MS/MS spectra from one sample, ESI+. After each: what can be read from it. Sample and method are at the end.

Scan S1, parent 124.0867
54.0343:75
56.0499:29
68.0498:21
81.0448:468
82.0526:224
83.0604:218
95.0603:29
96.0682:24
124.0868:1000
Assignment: The ion is C6H10N3+. tR 11.0 min.
Peak assignments: 54.0343 C3H4N+ (loss of C3H6N2); 56.0499 C3H6N+ (loss of C3H4N2); 68.0498 C4H6N+ (loss of C2H4N2); 81.0448 C4H5N2+ (loss of C2H5N); 83.0604 C4H7N2+ (loss of C2H3N); 95.0603 C5H7N2+ (loss of CH3N); 124.0868 precursor

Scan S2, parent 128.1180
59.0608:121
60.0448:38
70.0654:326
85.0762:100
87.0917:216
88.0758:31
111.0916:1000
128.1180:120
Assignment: Likely formula C6H13N3 ([M+H]+, ion C6H14N3+). tR 10.9 min.
Peak assignments: 59.0608 C2H7N2+ (loss of C4H7N); 70.0654 C4H8N+ (loss of C2H6N2); 85.0762 C4H9N2+ (loss of C2H5N); 87.0917 C4H11N2+ (loss of C2H3N); 111.0916 C6H11N2+ (loss of NH3); 128.1180 precursor

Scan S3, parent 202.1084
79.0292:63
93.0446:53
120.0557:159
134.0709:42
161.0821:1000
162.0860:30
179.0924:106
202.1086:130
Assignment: The ion is C10H12N5+. tR 10.9 min.
Peak assignments: 79.0292 C4H3N2+; 93.0446 C5H5N2+; 120.0557 C6H6N3+ (loss of C4H6N2); 134.0709 C7H8N3+ (loss of C3H4N2); 161.0821 C8H9N4+ (loss of C2H3N); 202.1086 precursor

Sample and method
Organism or sample type: Homo sapiens
Mass spectrometer: Q Exactive
Preparation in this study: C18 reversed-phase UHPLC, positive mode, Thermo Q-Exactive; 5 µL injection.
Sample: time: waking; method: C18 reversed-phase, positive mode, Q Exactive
Data set: SEED - - part 1 Jan 2018
